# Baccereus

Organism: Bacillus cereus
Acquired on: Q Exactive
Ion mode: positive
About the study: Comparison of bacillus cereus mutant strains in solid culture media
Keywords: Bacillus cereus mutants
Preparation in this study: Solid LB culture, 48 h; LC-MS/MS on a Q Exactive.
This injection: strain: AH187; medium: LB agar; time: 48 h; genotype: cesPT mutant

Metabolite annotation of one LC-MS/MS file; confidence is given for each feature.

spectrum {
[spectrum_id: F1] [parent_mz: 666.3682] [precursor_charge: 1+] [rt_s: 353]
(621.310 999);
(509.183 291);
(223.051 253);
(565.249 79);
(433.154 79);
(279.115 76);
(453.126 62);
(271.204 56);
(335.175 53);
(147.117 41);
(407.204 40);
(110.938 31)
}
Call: Not annotated.

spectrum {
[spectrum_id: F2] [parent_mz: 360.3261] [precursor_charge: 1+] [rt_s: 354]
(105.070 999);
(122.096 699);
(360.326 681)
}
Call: Likely formula C24H41NO ([M+H]+, ion C24H42NO+). Class: Fatty Acyls.
Candidates for C24H41NO [M+H]+, with the chance of each: C16 0 N-Acyl 2-phenylethylamine, CCCCCCCCCCCCCCCC(=O)NCCc1ccccc1 (0.30); something else (0.70)
Fragment ions: 360.326: C24H42NO+ precursor; 122.096: C8H12N+; 105.070: C8H9+

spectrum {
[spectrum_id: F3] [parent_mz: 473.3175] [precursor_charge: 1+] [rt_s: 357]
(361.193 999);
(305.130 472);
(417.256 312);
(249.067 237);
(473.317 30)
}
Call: Likely formula C29H45O3P ([M+H]+, ion C29H46O3P+). Class: Benzene and substituted derivatives.
Candidates for C29H45O3P [M+H]+, with the chance of each: CC(C)(C)c1ccc(OP(C)(=O)Oc2ccc(C(C)(C)C)cc2C(C)(C)C)c(C(C)(C)C)c1 (0.25); bis(2,4-ditert-butylphenyl) methyl phosphite, COP(Oc1ccc(C(C)(C)C)cc1C(C)(C)C)Oc1ccc(C(C)(C)C)cc1C(C)(C)C (0.14); Cc1cc(C(C)(C)C)c(OP(O)Oc2ccc(C(C)(C)C)cc2C(C)(C)C)c(C(C)(C)C)c1 (0.11); something else (0.50)
Fragment ions: 473.317: C29H46O3P+ precursor; 417.256: C25H38O3P+ loss of C4H8; 361.193: C21H30O3P+ loss of C8H16; 305.130: C17H22O3P+ loss of C12H24; 249.067: C13H14O3P+

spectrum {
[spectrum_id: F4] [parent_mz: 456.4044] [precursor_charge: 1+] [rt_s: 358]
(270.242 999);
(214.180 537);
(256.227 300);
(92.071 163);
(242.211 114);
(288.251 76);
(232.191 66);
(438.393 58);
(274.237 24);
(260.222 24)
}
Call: Ion formula C27H54NO4+; adduct and structure open.
Fragment ions: 438.393: C27H52NO3+ loss of H2O; 288.251: C16H34NO3+ loss of C11H20O; 270.242: C16H32NO2+ loss of C11H22O2; 256.227: C15H30NO2+; 242.211: C14H28NO2+; 232.191: C12H26NO3+; 214.180: C12H24NO2+; 92.071: C3H10NO2+

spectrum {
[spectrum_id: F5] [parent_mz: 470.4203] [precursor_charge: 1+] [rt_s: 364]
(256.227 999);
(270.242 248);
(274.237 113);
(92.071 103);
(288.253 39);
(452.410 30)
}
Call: Likely formula C28H55NO4 ([M+H]+, ion C28H56NO4+). Class: Fatty Acyls.
Fragment ions: 274.237: C15H32NO3+ loss of C13H24O; 270.242: C16H32NO2+; 256.227: C15H30NO2+; 92.071: C3H10NO2+

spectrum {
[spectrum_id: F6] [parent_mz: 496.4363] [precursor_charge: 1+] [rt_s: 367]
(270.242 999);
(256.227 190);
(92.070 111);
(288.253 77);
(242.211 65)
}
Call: Formula C30H57NO4 ([M+H]+), rings plus double bonds: 3. No structure assigned.
Fragment ions: 288.253: C16H34NO3+; 270.242: C16H32NO2+; 256.227: C15H30NO2+; 242.211: C14H28NO2+; 92.070: C3H10NO2+

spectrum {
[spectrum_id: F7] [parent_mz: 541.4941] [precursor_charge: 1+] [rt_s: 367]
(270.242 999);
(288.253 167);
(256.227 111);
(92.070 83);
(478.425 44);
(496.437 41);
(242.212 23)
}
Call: Ion formula probably C32H65N2O4+.
Fragment ions: 496.437: C30H58NO4+ loss of C2H7N; 478.425: C30H56NO3+ loss of C2H9NO; 288.253: C16H34NO3+; 270.242: C16H32NO2+; 256.227: C15H30NO2+; 92.070: C3H10NO2+

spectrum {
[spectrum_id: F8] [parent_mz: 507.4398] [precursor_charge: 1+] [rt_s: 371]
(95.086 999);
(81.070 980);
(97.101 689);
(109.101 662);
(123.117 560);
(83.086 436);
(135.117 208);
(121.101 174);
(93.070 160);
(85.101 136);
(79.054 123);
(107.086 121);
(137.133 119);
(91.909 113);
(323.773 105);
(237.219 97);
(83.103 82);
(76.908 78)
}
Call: No confident match or formula.

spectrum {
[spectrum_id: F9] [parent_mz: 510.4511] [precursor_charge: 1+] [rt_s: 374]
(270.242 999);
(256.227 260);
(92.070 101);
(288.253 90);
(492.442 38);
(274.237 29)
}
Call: Ion formula probably C31H60NO4+.
Fragment ions: 288.253: C16H34NO3+; 270.242: C16H32NO2+; 256.227: C15H30NO2+; 92.070: C3H10NO2+

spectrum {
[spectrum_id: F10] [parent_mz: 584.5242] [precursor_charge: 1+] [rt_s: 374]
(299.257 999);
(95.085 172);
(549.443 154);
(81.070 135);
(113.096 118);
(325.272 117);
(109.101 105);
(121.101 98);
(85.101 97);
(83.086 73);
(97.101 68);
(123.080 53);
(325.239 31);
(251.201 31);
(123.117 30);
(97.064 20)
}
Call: Likely formula C35H66O5 ([M+NH4]+, ion C35H70NO5+). Class: Glycerolipids.
Fragment ions: 325.272: C20H37O3+; 299.257: C18H35O3+; 123.080: C8H11O+; 121.101: C9H13+; 113.096: C7H13O+; 109.101: C8H13+; 97.101: C7H13+; 95.085: C7H11+; 85.101: C6H13+; 83.086: C6H11+; 81.070: C6H9+

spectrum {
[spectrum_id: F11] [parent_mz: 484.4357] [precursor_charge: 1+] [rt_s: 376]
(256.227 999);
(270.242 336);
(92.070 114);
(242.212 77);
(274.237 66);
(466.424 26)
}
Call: Ion formula C29H58NO4+; adduct and structure open.
Fragment ions: 274.237: C15H32NO3+; 270.242: C16H32NO2+; 256.227: C15H30NO2+; 242.212: C14H28NO2+; 92.070: C3H10NO2+

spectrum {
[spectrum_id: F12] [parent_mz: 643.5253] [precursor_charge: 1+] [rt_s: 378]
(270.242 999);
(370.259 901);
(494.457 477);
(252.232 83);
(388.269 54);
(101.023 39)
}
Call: Likely formula C36H67NO7 ([M+NH4]+, ion C36H71N2O7+). Class: Fatty Acyls.
Candidates for C36H67NO7 [M+NH4]+, with the chance of each: CCCCCCCCCCCCCCCC(=O)OCC(COC(=O)CCC(=O)O)NC(=O)CCCCCCCCCCCC (in silico) (0.13); something else (0.87)
Fragment ions: 494.457: C31H60NO3+ loss of C5H11NO4; 388.269: C20H38NO6+; 370.259: C20H36NO5+; 270.242: C16H32NO2+; 252.232: C16H30NO+

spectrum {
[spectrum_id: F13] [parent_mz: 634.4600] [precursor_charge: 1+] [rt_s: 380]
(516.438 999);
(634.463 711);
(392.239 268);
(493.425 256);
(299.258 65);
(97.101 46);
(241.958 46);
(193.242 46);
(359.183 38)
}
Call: No confident match or formula.

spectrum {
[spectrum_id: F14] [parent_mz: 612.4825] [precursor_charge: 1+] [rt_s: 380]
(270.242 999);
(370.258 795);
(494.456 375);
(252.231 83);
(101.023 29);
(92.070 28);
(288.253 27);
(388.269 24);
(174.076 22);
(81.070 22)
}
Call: Likely formula C35H65NO7 ([M+H]+, ion C35H66NO7+).
Fragment ions: 494.456: C31H60NO3+ loss of C4H6O4; 370.258: C20H36NO5+; 270.242: C16H32NO2+; 252.231: C16H30NO+

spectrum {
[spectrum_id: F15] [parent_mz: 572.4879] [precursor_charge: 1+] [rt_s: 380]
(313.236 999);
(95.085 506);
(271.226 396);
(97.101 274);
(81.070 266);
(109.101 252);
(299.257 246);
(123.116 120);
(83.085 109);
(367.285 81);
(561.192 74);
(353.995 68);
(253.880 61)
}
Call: Ion formula probably C33H66NO6+.
Fragment ions: 313.236: C18H33O4+; 299.257: C18H35O3+; 271.226: C16H31O3+; 123.116: C9H15+; 109.101: C8H13+; 97.101: C7H13+; 95.085: C7H11+; 83.085: C6H11+; 81.070: C6H9+

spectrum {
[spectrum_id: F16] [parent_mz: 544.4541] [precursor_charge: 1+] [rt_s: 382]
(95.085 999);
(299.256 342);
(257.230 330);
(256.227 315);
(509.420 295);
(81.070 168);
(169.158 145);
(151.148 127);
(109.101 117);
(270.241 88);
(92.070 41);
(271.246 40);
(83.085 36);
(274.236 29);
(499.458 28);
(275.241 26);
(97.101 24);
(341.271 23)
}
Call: Ion formula C31H62NO6+; adduct and structure open. Class: Glycerolipids.
Fragment ions: 509.420: C31H57O5+ loss of H2O + NH3; 299.256: C18H35O3+; 270.241: C16H32NO2+; 256.227: C15H30NO2+; 169.158: C11H21O+; 151.148: C11H19+; 109.101: C8H13+; 95.085: C7H11+; 81.070: C6H9+

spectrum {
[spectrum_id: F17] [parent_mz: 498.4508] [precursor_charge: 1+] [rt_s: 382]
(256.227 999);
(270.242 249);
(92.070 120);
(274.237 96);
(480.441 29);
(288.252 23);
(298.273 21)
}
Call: Ion formula C30H60NO4+; adduct and structure open. Class: Fatty Acyls.
Fragment ions: 274.237: C15H32NO3+; 270.242: C16H32NO2+; 256.227: C15H30NO2+; 92.070: C3H10NO2+

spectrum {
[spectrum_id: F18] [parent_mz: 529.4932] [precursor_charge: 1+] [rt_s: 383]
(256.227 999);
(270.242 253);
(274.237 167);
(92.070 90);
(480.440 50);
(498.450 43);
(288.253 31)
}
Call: Ion formula probably C31H65N2O4+.
Fragment ions: 498.450: C30H60NO4+ loss of CH5N; 480.440: C30H58NO3+ loss of CH7NO; 274.237: C15H32NO3+; 270.242: C16H32NO2+; 256.227: C15H30NO2+; 92.070: C3H10NO2+

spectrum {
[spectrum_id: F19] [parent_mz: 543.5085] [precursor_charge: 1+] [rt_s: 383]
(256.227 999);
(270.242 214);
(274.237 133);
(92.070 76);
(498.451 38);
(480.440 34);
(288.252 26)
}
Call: Ion formula probably C32H67N2O4+.
Fragment ions: 274.237: C15H32NO3+; 270.242: C16H32NO2+; 256.227: C15H30NO2+; 92.070: C3H10NO2+

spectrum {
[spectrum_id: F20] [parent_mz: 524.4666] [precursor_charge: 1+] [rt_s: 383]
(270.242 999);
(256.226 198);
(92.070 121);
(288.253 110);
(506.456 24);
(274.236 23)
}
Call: Likely formula C32H61NO4 ([M+H]+, ion C32H62NO4+).
Fragment ions: 288.253: C16H34NO3+; 270.242: C16H32NO2+; 256.226: C15H30NO2+; 92.070: C3H10NO2+

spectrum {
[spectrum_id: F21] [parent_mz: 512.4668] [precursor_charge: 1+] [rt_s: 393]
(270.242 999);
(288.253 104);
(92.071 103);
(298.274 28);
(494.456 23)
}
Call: Ion formula probably C31H62NO4+.
Fragment ions: 288.253: C16H34NO3+; 270.242: C16H32NO2+; 92.071: C3H10NO2+

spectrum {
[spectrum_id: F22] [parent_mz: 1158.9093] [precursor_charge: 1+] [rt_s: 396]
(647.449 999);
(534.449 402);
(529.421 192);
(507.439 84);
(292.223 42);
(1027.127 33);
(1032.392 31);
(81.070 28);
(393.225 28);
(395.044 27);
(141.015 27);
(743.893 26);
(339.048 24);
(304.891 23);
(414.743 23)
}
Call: Unassigned.

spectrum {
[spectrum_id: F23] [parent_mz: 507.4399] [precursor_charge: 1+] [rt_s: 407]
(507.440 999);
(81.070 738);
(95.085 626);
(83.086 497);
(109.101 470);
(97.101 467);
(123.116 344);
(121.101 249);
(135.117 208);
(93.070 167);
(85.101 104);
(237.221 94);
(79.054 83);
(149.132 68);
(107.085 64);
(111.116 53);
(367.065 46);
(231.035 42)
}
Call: Ion formula C32H59O4+; adduct and structure open. Class: Glycerolipids.
Fragment ions: 507.440: C32H59O4+ precursor; 237.221: C16H29O+; 149.132: C11H17+; 135.117: C10H15+; 123.116: C9H15+; 121.101: C9H13+; 111.116: C8H15+; 109.101: C8H13+; 107.085: C8H11+; 97.101: C7H13+; 95.085: C7H11+; 93.070: C7H9+; 85.101: C6H13+; 83.086: C6H11+; 81.070: C6H9+; 79.054: C6H7+

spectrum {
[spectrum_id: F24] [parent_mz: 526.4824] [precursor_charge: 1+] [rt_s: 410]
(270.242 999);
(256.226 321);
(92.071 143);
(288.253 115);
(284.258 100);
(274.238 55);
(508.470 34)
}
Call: Ion formula C32H64NO4+; adduct and structure open.
Fragment ions: 288.253: C16H34NO3+; 284.258: C17H34NO2+; 274.238: C15H32NO3+; 270.242: C16H32NO2+; 256.226: C15H30NO2+; 92.071: C3H10NO2+

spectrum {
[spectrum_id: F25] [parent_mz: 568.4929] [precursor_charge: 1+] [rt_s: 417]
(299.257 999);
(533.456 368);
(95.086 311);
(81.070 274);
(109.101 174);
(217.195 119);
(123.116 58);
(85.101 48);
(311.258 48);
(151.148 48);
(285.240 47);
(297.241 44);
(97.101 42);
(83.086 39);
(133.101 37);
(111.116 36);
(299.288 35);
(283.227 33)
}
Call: Ion formula probably C34H66NO5+.
Fragment ions: 533.456: C34H61O4+ loss of H2O + NH3; 311.258: C19H35O3+; 299.257: C18H35O3+; 297.241: C18H33O3+; 217.195: C16H25+; 151.148: C11H19+; 123.116: C9H15+; 109.101: C8H13+; 97.101: C7H13+; 95.086: C7H11+; 85.101: C6H13+; 81.070: C6H9+

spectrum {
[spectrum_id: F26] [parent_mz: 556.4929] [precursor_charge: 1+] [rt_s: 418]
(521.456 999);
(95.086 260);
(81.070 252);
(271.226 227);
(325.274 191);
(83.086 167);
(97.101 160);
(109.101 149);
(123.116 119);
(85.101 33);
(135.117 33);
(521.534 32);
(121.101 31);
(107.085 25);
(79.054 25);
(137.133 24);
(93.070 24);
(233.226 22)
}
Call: Fragments are those of a diacylglycerol. Mass fits DG 13:0_17:1, C33H62O5, as [M+NH4]+.
Fragment ions: 521.456: C33H61O4+ loss of H2O + NH3; 325.274: C20H37O3+; 271.226: C16H31O3+; 123.116: C9H15+; 109.101: C8H13+; 97.101: C7H13+; 95.086: C7H11+; 83.086: C6H11+; 81.070: C6H9+

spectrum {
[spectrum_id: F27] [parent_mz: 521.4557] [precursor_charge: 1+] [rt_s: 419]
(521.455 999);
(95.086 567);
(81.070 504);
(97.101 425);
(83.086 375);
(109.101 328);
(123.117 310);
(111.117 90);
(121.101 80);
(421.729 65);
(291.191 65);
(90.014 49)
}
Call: Ion formula C33H61O4+; adduct and structure open. Class: Glycerolipids. Possibly an in-source product of F26.
Fragment ions: 521.455: C33H61O4+ precursor; 123.117: C9H15+; 121.101: C9H13+; 111.117: C8H15+; 109.101: C8H13+; 97.101: C7H13+; 95.086: C7H11+; 83.086: C6H11+; 81.070: C6H9+

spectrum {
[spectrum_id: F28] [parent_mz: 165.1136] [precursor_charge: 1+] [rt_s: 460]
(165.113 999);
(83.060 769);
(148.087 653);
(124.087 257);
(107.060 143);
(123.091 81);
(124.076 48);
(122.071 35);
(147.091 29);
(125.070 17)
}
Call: Ion formula C8H13N4+; adduct and structure open.
Fragment ions: 165.113: C8H13N4+ precursor; 148.087: C8H10N3+ loss of NH3; 124.087: C6H10N3+ loss of C2H3N; 123.091: C7H11N2+ loss of CH2N2; 122.071: C6H8N3+ loss of C2H5N; 107.060: C6H7N2+ loss of C2H6N2; 83.060: C4H7N2+ loss of C4H6N2

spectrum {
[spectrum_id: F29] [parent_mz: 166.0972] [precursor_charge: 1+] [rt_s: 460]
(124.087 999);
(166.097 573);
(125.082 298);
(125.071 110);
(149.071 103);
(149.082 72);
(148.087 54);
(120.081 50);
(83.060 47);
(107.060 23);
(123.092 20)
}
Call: Likely formula C8H11N3O ([M+H]+, ion C8H12N3O+).
Candidates for C8H11N3O [M+H]+, with the chance of each: N-(2,5-dimethylpyrimidin-4-yl)acetamide, CC(=O)Nc1nc(C)ncc1C (in silico) (0.09); CC(=O)Nc1cnc(C)nc1C (in silico) (0.04); CC(=O)Nc1nc(C)cnc1C (in silico) (0.04); something else (0.83)
Fragment ions: 166.097: C8H12N3O+ precursor; 149.071: C8H9N2O+ loss of NH3; 148.087: C8H10N3+ loss of H2O; 125.071: C6H9N2O+ loss of C2H3N; 124.087: C6H10N3+ loss of C2H2O; 83.060: C4H7N2+ loss of C4H5NO

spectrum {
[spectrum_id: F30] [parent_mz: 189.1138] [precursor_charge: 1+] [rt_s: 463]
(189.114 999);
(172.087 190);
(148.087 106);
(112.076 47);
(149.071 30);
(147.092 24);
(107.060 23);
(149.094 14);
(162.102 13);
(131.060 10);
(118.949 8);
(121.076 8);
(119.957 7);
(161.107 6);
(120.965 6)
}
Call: Ion formula C10H13N4+; adduct and structure open.
Fragment ions: 189.114: C10H13N4+ precursor; 172.087: C10H10N3+ loss of NH3; 162.102: C9H12N3+ loss of HCN; 148.087: C8H10N3+ loss of C2H3N; 147.092: C9H11N2+ loss of CH2N2; 131.060: C8H7N2+ loss of C2H6N2; 121.076: C7H9N2+ loss of C3H4N2; 107.060: C6H7N2+ loss of C4H6N2
